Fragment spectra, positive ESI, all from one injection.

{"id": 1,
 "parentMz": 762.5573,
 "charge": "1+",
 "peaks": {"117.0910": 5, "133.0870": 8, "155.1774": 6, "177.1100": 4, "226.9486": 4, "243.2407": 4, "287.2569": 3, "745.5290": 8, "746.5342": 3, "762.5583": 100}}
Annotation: The ion is C37H80NO14+. Class: Organooxygen compounds. (p = 0.96). It comes off at 8.3 min.
Assigned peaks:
  117.0910 C6H13O2+
  133.0870 C6H13O3+
  287.2569 C17H35O3+
  745.5290 C37H77O14+ loss of NH3
  762.5583 C37H80NO14+ precursor

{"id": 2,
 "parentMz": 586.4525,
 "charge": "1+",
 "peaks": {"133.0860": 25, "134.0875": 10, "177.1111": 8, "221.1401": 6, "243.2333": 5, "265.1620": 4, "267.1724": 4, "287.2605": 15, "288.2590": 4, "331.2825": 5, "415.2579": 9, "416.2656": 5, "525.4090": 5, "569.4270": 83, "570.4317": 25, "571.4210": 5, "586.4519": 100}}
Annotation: C29H64NO10+; most likely C29H60O10 as [M+NH4]+. No structure assigned. Class: Organooxygen compounds. (p = 0.97). It comes off at 8.4 min.
Assigned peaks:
  133.0860 C6H13O3+
  177.1111 C8H17O4+
  221.1401 C10H21O5+
  243.2333 C15H31O2+
  267.1724 C19H23O+
  287.2605 C17H35O3+
  415.2579 C18H39O10+
  569.4270 C29H61O10+ loss of NH3
  586.4519 C29H64NO10+ precursor
Possible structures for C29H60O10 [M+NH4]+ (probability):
  CCCCCCCCCCCOCCOCCOCCOCCOCCOCCOCCOCCOCCO 43%
  CC(C)CCCCCCCCOCCOCCOCCOCCOCCOCCOCCOCCOCCO (in silico) 3%
  none of these 54%

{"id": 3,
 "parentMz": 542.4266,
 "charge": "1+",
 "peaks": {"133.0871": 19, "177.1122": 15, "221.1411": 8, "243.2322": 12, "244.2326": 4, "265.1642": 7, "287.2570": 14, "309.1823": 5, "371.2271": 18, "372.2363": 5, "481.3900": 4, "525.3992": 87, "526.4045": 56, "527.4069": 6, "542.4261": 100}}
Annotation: C27H60NO9+; most likely C27H56O9 as [M+NH4]+. No structure assigned. Class: Organooxygen compounds. (p = 0.99). It comes off at 8.4 min.
Assigned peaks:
  133.0871 C6H13O3+
  177.1122 C8H17O4+
  243.2322 C15H31O2+
  265.1642 C12H25O6+
  287.2570 C17H35O3+
  371.2271 C16H35O9+
  525.3992 C27H57O9+ loss of NH3
  542.4261 C27H60NO9+ precursor
Possible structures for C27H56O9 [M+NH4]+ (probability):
  CCCCCCCCCCCOCCOCCOCCOCCOCCOCCOCCOCCO 44%
  CC(C)CCCCCCCCOCCOCCOCCOCCOCCOCCOCCOCCO (in silico) 3%
  none of these 53%

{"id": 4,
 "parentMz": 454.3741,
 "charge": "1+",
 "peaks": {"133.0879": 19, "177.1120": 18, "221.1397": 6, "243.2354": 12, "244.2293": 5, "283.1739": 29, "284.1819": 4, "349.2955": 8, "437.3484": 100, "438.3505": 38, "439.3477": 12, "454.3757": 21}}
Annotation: C23H52NO7+; most likely C23H48O7 as [M+NH4]+. No structure assigned. Class: Organooxygen compounds. (p = 0.99). It comes off at 8.4 min.
Assigned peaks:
  177.1120 C8H17O4+
  221.1397 C10H21O5+
  244.2293 C14H30NO2+
  283.1739 C12H27O7+
  349.2955 C19H41O5+
  437.3484 C23H49O7+ loss of NH3
  454.3757 C23H52NO7+ precursor
Possible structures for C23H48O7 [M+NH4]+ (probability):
  CCCCCCCCCCCOCCOCCOCCOCCOCCOCCO 50%
  none of these 50%

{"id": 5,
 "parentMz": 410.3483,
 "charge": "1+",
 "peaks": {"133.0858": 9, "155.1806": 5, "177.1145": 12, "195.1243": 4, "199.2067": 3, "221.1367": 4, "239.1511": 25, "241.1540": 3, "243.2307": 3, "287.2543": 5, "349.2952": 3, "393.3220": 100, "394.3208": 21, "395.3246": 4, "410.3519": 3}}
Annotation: The ion is C21H48NO6+. (p = 0.99). It comes off at 8.5 min.
Assigned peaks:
  155.1806 C11H23+
  195.1243 C8H19O5+
  239.1511 C10H23O6+
  393.3220 C21H45O6+ loss of NH3
  394.3208 C20H44NO6+ loss of CH4
  410.3519 C21H48NO6+ precursor

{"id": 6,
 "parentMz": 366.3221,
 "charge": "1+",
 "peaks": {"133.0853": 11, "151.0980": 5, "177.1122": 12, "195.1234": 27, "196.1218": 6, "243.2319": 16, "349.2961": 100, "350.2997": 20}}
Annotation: C19H44NO5+; most likely C19H40O5 as [M+NH4]+. No structure assigned. Class: Organooxygen compounds. (p = 0.99). It comes off at 8.5 min.
Assigned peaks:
  151.0980 C6H15O4+
  195.1234 C8H19O5+
  349.2961 C19H41O5+ loss of NH3
Possible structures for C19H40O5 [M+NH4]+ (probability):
  2-[2-[2-(2-undecoxyethoxy)ethoxy]ethoxy]ethanol, CCCCCCCCCCCOCCOCCOCCOCCO 16%
  2-[2-[2-[2-(9-methyldecoxy)ethoxy]ethoxy]ethoxy]ethanol, CC(C)CCCCCCCCOCCOCCOCCOCCO 6%
  2-[2-[2-[2-(8-methyldecoxy)ethoxy]ethoxy]ethoxy]ethanol, CCC(C)CCCCCCCOCCOCCOCCOCCO 4%
  none of these 74%

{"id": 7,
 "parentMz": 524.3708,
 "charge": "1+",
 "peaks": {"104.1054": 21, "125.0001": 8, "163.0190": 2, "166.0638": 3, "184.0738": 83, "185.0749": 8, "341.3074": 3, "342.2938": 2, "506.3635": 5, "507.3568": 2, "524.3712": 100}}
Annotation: The ion is C26H55NO7P+. Class: Glycerophospholipids. (p = 1.00). It comes off at 8.6 min.
Assigned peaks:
  125.0001 C2H6O4P+
  506.3635 C26H53NO6P+ loss of H2O
  524.3712 C26H55NO7P+ precursor

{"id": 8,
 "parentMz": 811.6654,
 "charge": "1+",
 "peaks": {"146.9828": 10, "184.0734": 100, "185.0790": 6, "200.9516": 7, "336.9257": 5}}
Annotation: C47H92N2O6P+; most likely C47H91N2O6P as [M+H]+. No structure assigned. Class: Sphingolipids. (p = 0.92). It comes off at 10.1 min.
Assigned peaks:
  146.9828 C4H4O4P+

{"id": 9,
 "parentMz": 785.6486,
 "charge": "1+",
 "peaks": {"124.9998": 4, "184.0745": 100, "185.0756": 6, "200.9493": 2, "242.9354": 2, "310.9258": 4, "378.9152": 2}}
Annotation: sphingomyelin; SM 40:2;O2; C45H89N2O6P; [M+H]+. It comes off at 10.6 min.

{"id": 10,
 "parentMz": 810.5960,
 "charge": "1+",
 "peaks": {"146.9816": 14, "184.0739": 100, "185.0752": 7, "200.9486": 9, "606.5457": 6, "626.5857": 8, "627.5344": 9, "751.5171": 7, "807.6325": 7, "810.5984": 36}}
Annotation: C46H85NO8P+; most likely C46H84NO8P as [M+H]+. No structure assigned. Class: Glycerophospholipids. (p = 0.94). It comes off at 10.7 min.
Assigned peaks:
  606.5457 C38H72NO4+
  627.5344 C41H71O4+
  810.5984 C46H85NO8P+ precursor

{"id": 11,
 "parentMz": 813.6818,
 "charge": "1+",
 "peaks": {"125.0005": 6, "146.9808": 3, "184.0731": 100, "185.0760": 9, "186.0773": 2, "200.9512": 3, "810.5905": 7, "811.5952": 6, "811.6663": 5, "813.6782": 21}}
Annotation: [M+H]+ of SM 42:2;O2, C47H93N2O6P. (p = 0.90). It comes off at 11.5 min.
Assigned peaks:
  125.0005 C2H6O4P+
  813.6782 C47H94N2O6P+ precursor

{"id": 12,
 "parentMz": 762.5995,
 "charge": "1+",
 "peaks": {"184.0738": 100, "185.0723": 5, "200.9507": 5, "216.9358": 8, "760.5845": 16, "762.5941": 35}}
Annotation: Level 3: PC 34:0 | C42H84NO8P | [M+H]+. It comes off at 11.6 min.

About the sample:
Source: Homo sapiens
Acquired on: maXis
Study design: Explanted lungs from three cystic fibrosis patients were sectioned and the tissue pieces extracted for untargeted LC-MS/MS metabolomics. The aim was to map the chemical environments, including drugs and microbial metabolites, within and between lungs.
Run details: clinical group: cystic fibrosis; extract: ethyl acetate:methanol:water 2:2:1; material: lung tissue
Title: Cystic Fibrosis Human lung tissue
